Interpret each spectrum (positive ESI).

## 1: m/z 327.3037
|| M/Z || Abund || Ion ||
|| 81.070 || 5.3 || C6H9+ ||
|| 91.054 || 8.7 || C7H7+ ||
|| 95.085 || 5.8 || C7H11+ ||
|| 105.070 || 15.6 || C8H9+ ||
|| 107.086 || 6.7 || C8H11+ ||
|| 117.069 || 5.8 || C9H9+ ||
|| 119.085 || 11.8 || C9H11+ ||
|| 131.085 || 7.3 || C10H11+ (C14H28 lost) ||
|| 161.131 || 9.1 || C12H17+ (C12H22 lost) ||
|| 175.148 || 6.0 || C13H19+ (C11H20 lost) ||
|| 325.256 || 8.2 ||  ||
|| 327.304 || 100.0 || C24H39+ precursor ||
ID: The ion is C24H39+. It comes off at 15.7 min.

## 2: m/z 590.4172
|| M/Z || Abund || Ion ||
|| 81.070 || 5.2 || C6H9+ ||
|| 95.085 || 9.3 || C7H11+ ||
|| 104.107 || 14.3 || C5H14NO+ ||
|| 109.101 || 5.6 || C8H13+ ||
|| 119.085 || 4.5 || C9H11+ ||
|| 121.101 || 4.3 || C9H13+ ||
|| 124.999 || 4.2 || C2H6O4P+ ||
|| 129.054 || 14.6 || C6H9O3+ ||
|| 133.101 || 5.0 || C10H13+ ||
|| 184.073 || 7.4 || C5H15NO4P+ ||
|| 449.399 || 100.0 || C29H53O3+ (C2H8NO4P lost) ||
|| 450.402 || 29.4 ||  ||
|| 451.406 || 5.5 ||  ||
|| 590.418 || 20.8 || C31H61NO7P+ precursor ||
ID: The ion is C31H61NO7P+. Class: Glycerophospholipids. It comes off at 15.8 min.

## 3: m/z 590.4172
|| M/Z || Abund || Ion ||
|| 81.070 || 4.8 || C6H9+ ||
|| 95.086 || 8.0 || C7H11+ ||
|| 104.107 || 6.3 || C5H14NO+ ||
|| 107.085 || 3.3 ||  ||
|| 109.101 || 5.4 || C8H13+ ||
|| 121.101 || 3.6 ||  ||
|| 129.054 || 11.3 || C6H9O3+ ||
|| 133.101 || 4.3 || C10H13+ ||
|| 184.073 || 3.8 ||  ||
|| 357.351 || 3.3 ||  ||
|| 449.398 || 100.0 || C29H53O3+ (C2H8NO4P lost) ||
|| 450.401 || 31.3 ||  ||
|| 451.405 || 5.2 ||  ||
|| 590.418 || 19.8 || C31H61NO7P+ precursor ||
ID: The ion is C31H61NO7P+. Class: Glycerophospholipids. It comes off at 15.8 min.

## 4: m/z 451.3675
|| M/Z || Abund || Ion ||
|| 81.070 || 5.6 || C6H9+ ||
|| 95.085 || 7.3 || C7H11+ ||
|| 103.039 || 8.4 ||  ||
|| 107.085 || 3.0 ||  ||
|| 109.101 || 7.5 || C8H13+ ||
|| 144.080 || 100.0 || C10H10N+ ||
|| 145.084 || 11.3 ||  ||
|| 161.107 || 13.0 || C10H13N2+ ||
|| 327.304 || 4.1 ||  ||
|| 345.315 || 4.3 ||  ||
|| 419.352 || 8.4 ||  ||
|| 449.352 || 5.4 ||  ||
|| 449.398 || 3.3 ||  ||
|| 451.368 || 78.8 || C30H47N2O+ precursor ||
ID: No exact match. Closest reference: FA 16:1 amide of tryptamine ([M+H]+ 397.3213), shifted by +54.0470 (+C4H6). Likely C30H46N2O, observed as [M+H]+. Treat the relationship as a lead only. It comes off at 15.8 min.

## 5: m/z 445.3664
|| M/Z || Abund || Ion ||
|| 81.069 || 14.5 || C6H9+ ||
|| 95.085 || 15.6 || C7H11+ ||
|| 103.039 || 55.8 || C4H7O3+ ||
|| 105.069 || 29.2 || C8H9+ ||
|| 107.085 || 15.2 || C8H11+ ||
|| 117.070 || 15.3 || C9H9+ ||
|| 129.069 || 18.8 || C10H9+ ||
|| 131.085 || 19.8 || C10H11+ ||
|| 143.086 || 16.0 || C11H11+ ||
|| 145.100 || 15.7 || C11H13+ ||
|| 353.320 || 98.5 || C26H41+ (C3H8O3 lost) ||
|| 354.324 || 26.7 ||  ||
|| 371.330 || 35.3 || C26H43O+ (C3H6O2 lost) ||
|| 445.367 || 100.0 || C29H49O3+ precursor ||
ID: Tentative composition C29H49O3+. This ion alone may not settle the call. It comes off at 16.0 min.

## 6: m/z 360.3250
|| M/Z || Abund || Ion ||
|| 103.054 || 3.7 || C8H7+ ||
|| 105.070 || 100.0 || C8H9+ ||
|| 106.073 || 8.3 ||  ||
|| 122.096 || 16.8 || C8H12N+ ||
|| 360.325 || 95.8 || C24H42NO+ precursor ||
ID: Putatively C16 0 N-Acyl 2-phenylethylamine (C24H41NO, [M+H]+): CCCCCCCCCCCCCCCC(=O)NCCc1ccccc1 Chain isomers are possible. (Fatty Acyls). It comes off at 16.1 min.

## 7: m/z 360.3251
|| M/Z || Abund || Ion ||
|| 95.086 || 3.0 || C7H11+ ||
|| 105.070 || 100.0 || C8H9+ ||
|| 106.073 || 7.9 ||  ||
|| 122.096 || 15.1 || C8H12N+ ||
|| 360.325 || 92.4 || C24H42NO+ precursor ||
ID: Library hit: C16 0 N-Acyl 2-phenylethylamine; C24H41NO; [M+H]+; CCCCCCCCCCCCCCCC(=O)NCCc1ccccc1. Branching and double-bond position are not determined by this spectrum. (Fatty Acyls). It comes off at 16.2 min.

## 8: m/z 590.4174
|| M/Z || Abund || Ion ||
|| 81.070 || 5.3 || C6H9+ ||
|| 83.086 || 4.2 || C6H11+ ||
|| 95.086 || 8.0 || C7H11+ ||
|| 109.101 || 5.4 || C8H13+ ||
|| 119.085 || 5.3 || C9H11+ ||
|| 121.101 || 5.0 || C9H13+ ||
|| 129.054 || 15.2 || C6H9O3+ ||
|| 133.101 || 4.3 || C10H13+ ||
|| 418.403 || 6.2 || C28H52NO+ (C3H9O6P lost) ||
|| 449.398 || 100.0 || C29H53O3+ (C2H8NO4P lost) ||
|| 450.403 || 29.8 ||  ||
|| 451.407 || 6.2 ||  ||
|| 572.408 || 9.3 || C31H59NO6P+ (H2O lost) ||
|| 590.417 || 48.2 || C31H61NO7P+ precursor ||
ID: The ion is C31H61NO7P+. Class: Glycerophospholipids. It comes off at 16.3 min.

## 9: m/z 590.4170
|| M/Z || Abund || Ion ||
|| 81.070 || 5.1 || C6H9+ ||
|| 95.085 || 9.9 || C7H11+ ||
|| 98.984 || 6.1 || H4O4P+ ||
|| 109.101 || 7.3 || C8H13+ ||
|| 121.100 || 5.4 || C9H13+ ||
|| 129.055 || 13.6 || C6H9O3+ ||
|| 216.063 || 5.7 || C5H15NO6P+ ||
|| 357.351 || 5.2 || C26H45+ ||
|| 418.404 || 9.1 || C28H52NO+ (C3H9O6P lost) ||
|| 449.399 || 100.0 || C29H53O3+ (C2H8NO4P lost) ||
|| 450.402 || 30.0 ||  ||
|| 451.410 || 7.2 ||  ||
|| 572.408 || 15.5 || C31H59NO6P+ (H2O lost) ||
|| 590.418 || 89.7 || C31H61NO7P+ precursor ||
ID: Likely formula C31H60NO7P ([M+H]+, ion C31H61NO7P+). Class: Glycerophospholipids. It comes off at 16.4 min.

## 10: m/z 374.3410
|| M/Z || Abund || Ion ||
|| 105.070 || 82.4 || C8H9+ ||
|| 106.073 || 5.6 ||  ||
|| 122.096 || 15.4 || C8H12N+ ||
|| 374.341 || 100.0 || C25H44NO+ precursor ||
ID: Likely formula C25H43NO ([M+H]+, ion C25H44NO+). Class: Fatty Acyls. It comes off at 16.6 min.

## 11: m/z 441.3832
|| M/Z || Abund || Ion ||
|| 144.080 || 100.0 || C10H10N+ ||
|| 145.084 || 10.4 ||  ||
|| 159.091 || 4.8 || C10H11N2+ ||
|| 160.075 || 7.5 || C10H10NO+ ||
|| 161.107 || 13.8 || C10H13N2+ ||
|| 439.368 || 3.9 ||  ||
|| 441.383 || 57.7 || C29H49N2O+ precursor ||
ID: Likely formula C29H48N2O ([M+H]+, ion C29H49N2O+). Class: Indoles and derivatives. It comes off at 16.6 min.
Ranked candidates for C29H48N2O [M+H]+: n-nonadecanoyltryptamine, CCCCCCCCCCCCCCCCCCC(=O)NCCc1c[nH]c2ccccc12, p=30%; not listed, p=70%

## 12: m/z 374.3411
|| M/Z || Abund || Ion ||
|| 105.070 || 100.0 || C8H9+ ||
|| 106.073 || 8.3 ||  ||
|| 122.096 || 13.7 || C8H12N+ ||
|| 374.341 || 95.4 || C25H44NO+ precursor ||
ID: Likely formula C25H43NO ([M+H]+, ion C25H44NO+). Class: Fatty Acyls. It comes off at 16.6 min.

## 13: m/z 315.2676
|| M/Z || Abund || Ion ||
|| 109.065 || 14.1 || C7H9O+ ||
|| 123.080 || 18.4 || C8H11O+ (C14H24 lost) ||
|| 135.080 || 5.4 || C9H11O+ (C13H24 lost) ||
|| 179.142 || 84.6 || C12H19O+ (C10H16 lost) ||
|| 180.146 || 10.6 ||  ||
|| 315.267 || 100.0 || C22H35O+ precursor ||
ID: The ion is C22H35O+. It comes off at 16.6 min.
Ranked candidates for C22H34O [M+H]+: CCCCCC1=CC2=C(C(C)C1)C1C=C(C)CCC1C(C)(C)O2, p=11%; CC(C)=CCCC(C)=CCC1CC(CC=C(C)C)C(C)=CC1=O, p=11%; not listed, p=78%

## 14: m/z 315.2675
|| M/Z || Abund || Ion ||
|| 81.070 || 2.6 ||  ||
|| 109.065 || 9.9 || C7H9O+ ||
|| 123.080 || 14.2 || C8H11O+ (C14H24 lost) ||
|| 135.080 || 3.6 || C9H11O+ (C13H24 lost) ||
|| 179.143 || 72.1 || C12H19O+ (C10H16 lost) ||
|| 180.146 || 8.0 ||  ||
|| 315.268 || 100.0 || C22H35O+ precursor ||
ID: The ion is C22H35O+. It comes off at 16.7 min.

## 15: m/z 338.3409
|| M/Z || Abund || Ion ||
|| 83.086 || 8.0 || C6H11+ ||
|| 95.086 || 6.1 || C7H11+ ||
|| 97.065 || 4.2 || C6H9O+ ||
|| 97.101 || 7.8 || C7H13+ ||
|| 100.075 || 5.1 || C5H10NO+ ||
|| 109.101 || 3.9 || C8H13+ ||
|| 111.080 || 3.9 || C7H11O+ ||
|| 111.117 || 4.0 || C8H15+ ||
|| 114.091 || 4.2 || C6H12NO+ ||
|| 135.117 || 3.9 || C10H15+ ||
|| 303.305 || 8.0 || C22H39+ (H2O + NH3 lost) ||
|| 321.315 || 17.3 || C22H41O+ (NH3 lost) ||
|| 322.318 || 4.2 ||  ||
|| 338.341 || 100.0 || C22H44NO+ precursor ||
ID: The ion is C22H44NO+. Class: Fatty Acyls. It comes off at 16.8 min.

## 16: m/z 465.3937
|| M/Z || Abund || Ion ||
|| 81.070 || 8.0 || C6H9+ ||
|| 95.085 || 10.4 || C7H11+ ||
|| 99.081 || 5.7 || C6H11O+ ||
|| 105.070 || 6.3 || C8H9+ ||
|| 109.064 || 10.1 || C7H9O+ ||
|| 109.101 || 7.3 || C8H13+ ||
|| 165.127 || 29.0 || C11H17O+ ||
|| 401.377 || 14.0 || C28H49O+ (CH2O2 + H2O lost) ||
|| 429.372 || 76.2 || C29H49O2+ (2 H2O lost) ||
|| 430.375 || 20.3 ||  ||
|| 447.383 || 100.0 || C29H51O3+ (H2O lost) ||
|| 448.386 || 29.5 ||  ||
|| 449.390 || 5.2 ||  ||
|| 462.363 || 9.5 ||  ||
ID: The ion is C29H53O4+. It comes off at 16.8 min.

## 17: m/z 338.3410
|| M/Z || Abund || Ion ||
|| 69.070 || 7.3 || C5H9+ ||
|| 83.086 || 12.1 || C6H11+ ||
|| 95.085 || 8.8 || C7H11+ ||
|| 97.065 || 5.5 || C6H9O+ ||
|| 97.101 || 12.5 || C7H13+ ||
|| 100.076 || 6.8 || C5H10NO+ ||
|| 111.117 || 5.5 || C8H15+ ||
|| 114.091 || 6.2 || C6H12NO+ ||
|| 121.101 || 5.8 || C9H13+ ||
|| 135.116 || 5.6 || C10H15+ ||
|| 303.304 || 10.4 || C22H39+ (H2O + NH3 lost) ||
|| 321.314 || 27.1 || C22H41O+ (NH3 lost) ||
|| 322.318 || 6.6 ||  ||
|| 338.341 || 100.0 || C22H44NO+ precursor ||
ID: The ion is C22H44NO+. Class: Fatty Acyls. It comes off at 16.8 min.

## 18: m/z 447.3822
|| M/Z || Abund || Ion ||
|| 81.070 || 9.1 || C6H9+ ||
|| 87.055 || 16.2 ||  ||
|| 91.054 || 7.4 || C7H7+ ||
|| 93.070 || 9.0 || C7H9+ ||
|| 95.086 || 12.9 || C7H11+ ||
|| 103.039 || 17.4 || C4H7O3+ ||
|| 105.070 || 16.9 || C8H9+ ||
|| 107.086 || 7.9 || C8H11+ ||
|| 119.086 || 10.5 || C9H11+ ||
|| 355.335 || 46.6 || C26H43+ (C3H8O3 lost) ||
|| 356.339 || 14.3 ||  ||
|| 373.346 || 54.1 || C26H45O+ (C3H6O2 lost) ||
|| 374.350 || 15.1 ||  ||
|| 447.383 || 100.0 || C29H51O3+ precursor ||
ID: The ion is C29H51O3+. This ion alone may not settle the call. It comes off at 16.9 min.

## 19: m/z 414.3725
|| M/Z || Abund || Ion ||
|| 105.070 || 60.9 || C8H9+ ||
|| 106.074 || 5.3 ||  ||
|| 122.096 || 18.2 || C8H12N+ ||
|| 148.075 || 7.3 || C9H10NO+ ||
|| 184.074 || 5.6 ||  ||
|| 412.392 || 4.9 ||  ||
|| 414.372 || 100.0 || C28H48NO+ precursor ||
ID: Likely formula C28H47NO ([M+H]+, ion C28H48NO+). Class: Fatty Acyls. It comes off at 17.1 min.

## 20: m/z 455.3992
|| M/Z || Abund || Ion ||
|| 144.080 || 100.0 || C10H10N+ ||
|| 145.084 || 11.4 ||  ||
|| 161.107 || 19.0 || C10H13N2+ ||
|| 455.399 || 36.2 || C30H51N2O+ precursor ||
ID: The ion is C30H51N2O+. Class: Indoles and derivatives. Possibly formed in the source. It comes off at 17.1 min.

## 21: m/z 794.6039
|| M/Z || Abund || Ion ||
|| 144.080 || 28.5 || C10H10N+ ||
|| 161.107 || 10.6 ||  ||
|| 184.073 || 100.0 || C5H15NO4P+ ||
|| 185.076 || 5.5 ||  ||
|| 455.399 || 29.2 ||  ||
|| 456.403 || 9.9 ||  ||
|| 794.605 || 10.1 || C46H85NO7P+ precursor ||
ID: Lipid: PC O-38:5 (C46H84NO7P, [M+H]+). Only the total of carbons and double bonds is known. It comes off at 17.1 min.

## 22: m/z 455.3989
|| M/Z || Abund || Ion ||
|| 144.080 || 100.0 || C10H10N+ ||
|| 145.084 || 11.3 ||  ||
|| 161.107 || 17.9 || C10H13N2+ ||
|| 455.399 || 38.9 || C30H51N2O+ precursor ||
ID: The ion is C30H51N2O+. Class: Indoles and derivatives. Possibly formed in the source. It comes off at 17.1 min.

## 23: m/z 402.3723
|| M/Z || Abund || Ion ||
|| 85.102 || 4.0 || C6H13+ ||
|| 105.070 || 55.3 || C8H9+ ||
|| 106.073 || 3.8 ||  ||
|| 122.096 || 7.8 || C8H12N+ ||
|| 400.358 || 33.5 ||  ||
|| 402.373 || 100.0 || C27H48NO+ precursor ||
ID: Likely formula C27H47NO ([M+H]+, ion C27H48NO+). It comes off at 17.1 min.
Ranked candidates for C27H47NO [M+H]+: CCCCCCCCCCCCCCCCCCC(=O)NCCc1ccccc1 (in silico), p=18%; not listed, p=82%

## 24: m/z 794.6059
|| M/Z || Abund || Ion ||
|| 144.081 || 11.0 || C10H10N+ ||
|| 161.107 || 4.1 ||  ||
|| 184.073 || 100.0 || C5H15NO4P+ ||
|| 185.076 || 6.5 ||  ||
|| 196.073 || 3.1 ||  ||
|| 455.399 || 9.9 ||  ||
|| 456.402 || 3.4 ||  ||
|| 794.605 || 11.4 || C46H85NO7P+ precursor ||
ID: Lipid: PC O-38:5 (C46H84NO7P, [M+H]+). It comes off at 17.1 min.

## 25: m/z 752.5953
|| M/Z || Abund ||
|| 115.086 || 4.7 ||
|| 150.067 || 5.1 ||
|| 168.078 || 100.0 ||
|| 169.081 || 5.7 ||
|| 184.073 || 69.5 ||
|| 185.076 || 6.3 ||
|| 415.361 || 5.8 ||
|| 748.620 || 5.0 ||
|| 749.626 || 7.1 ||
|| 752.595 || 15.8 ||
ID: Unknown. It comes off at 17.2 min.

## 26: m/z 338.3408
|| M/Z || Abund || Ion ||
|| 69.070 || 3.6 || C5H9+ ||
|| 83.085 || 7.6 || C6H11+ ||
|| 95.086 || 6.0 || C7H11+ ||
|| 97.101 || 8.0 || C7H13+ ||
|| 100.076 || 5.1 || C5H10NO+ ||
|| 109.101 || 4.4 || C8H13+ ||
|| 111.117 || 3.6 || C8H15+ ||
|| 114.091 || 3.3 || C6H12NO+ ||
|| 121.101 || 3.7 || C9H13+ ||
|| 135.116 || 3.9 || C10H15+ ||
|| 303.304 || 6.4 || C22H39+ (H2O + NH3 lost) ||
|| 321.315 || 17.4 || C22H41O+ (NH3 lost) ||
|| 322.318 || 4.3 ||  ||
|| 338.341 || 100.0 || C22H44NO+ precursor ||
ID: Likely formula C22H43NO ([M+H]+, ion C22H44NO+). Class: Fatty Acyls. It comes off at 17.4 min.

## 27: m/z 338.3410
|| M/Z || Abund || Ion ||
|| 69.070 || 5.0 || C5H9+ ||
|| 81.070 || 4.0 || C6H9+ ||
|| 83.086 || 9.2 || C6H11+ ||
|| 95.086 || 6.1 || C7H11+ ||
|| 97.101 || 8.8 || C7H13+ ||
|| 100.076 || 4.2 || C5H10NO+ ||
|| 109.101 || 4.0 || C8H13+ ||
|| 111.117 || 4.0 || C8H15+ ||
|| 114.092 || 3.9 || C6H12NO+ ||
|| 121.101 || 5.2 || C9H13+ ||
|| 303.305 || 6.1 || C22H39+ (H2O + NH3 lost) ||
|| 321.315 || 17.5 || C22H41O+ (NH3 lost) ||
|| 322.318 || 4.5 ||  ||
|| 338.341 || 100.0 || C22H44NO+ precursor ||
ID: Likely formula C22H43NO ([M+H]+, ion C22H44NO+). It comes off at 17.4 min.

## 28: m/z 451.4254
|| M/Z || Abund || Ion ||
|| 87.055 || 100.0 || C3H7N2O+ ||
|| 88.059 || 3.3 ||  ||
|| 104.082 || 5.7 ||  ||
|| 451.426 || 62.2 || C28H55N2O2+ precursor ||
ID: Precursor ion composition C28H55N2O2+; no structure assigned. It comes off at 17.4 min.

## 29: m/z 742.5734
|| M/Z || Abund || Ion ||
|| 86.096 || 4.5 || C5H12N+ ||
|| 124.999 || 3.6 ||  ||
|| 146.982 || 6.1 ||  ||
|| 168.078 || 5.1 || C5H15NO3P+ ||
|| 184.073 || 100.0 || C5H15NO4P+ ||
|| 185.076 || 5.1 ||  ||
|| 742.571 || 14.1 || C42H81NO7P+ precursor ||
ID: Likely formula C42H80NO7P ([M+H]+, ion C42H81NO7P+). It comes off at 17.5 min.

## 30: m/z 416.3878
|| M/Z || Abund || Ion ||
|| 95.085 || 2.8 || C7H11+ ||
|| 105.070 || 61.4 || C8H9+ ||
|| 106.073 || 4.3 ||  ||
|| 122.096 || 14.3 || C8H12N+ ||
|| 184.073 || 2.0 ||  ||
|| 414.372 || 2.0 ||  ||
|| 416.388 || 100.0 || C28H50NO+ precursor ||
ID: Likely formula C28H49NO ([M+H]+, ion C28H50NO+). Class: Fatty Acyls. It comes off at 17.6 min.
Ranked candidates for C28H49NO [M+H]+: CCCCCCCCCCCCCCCCCCCC(=O)NCCc1ccccc1 (in silico), p=17%; not listed, p=83%

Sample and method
Organism or sample type: Callyspongia (sponge)
Preparation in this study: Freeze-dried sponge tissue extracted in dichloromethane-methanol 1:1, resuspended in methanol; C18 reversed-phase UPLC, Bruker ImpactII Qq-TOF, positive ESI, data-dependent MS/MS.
Sample metadata: extract: dichloromethane-methanol (1:1); material: frozen sponge tissue; method: C18 reversed phase, positive ESI, Bruker ImpactII Qq-TOF; setting: Solomon Islands
Title: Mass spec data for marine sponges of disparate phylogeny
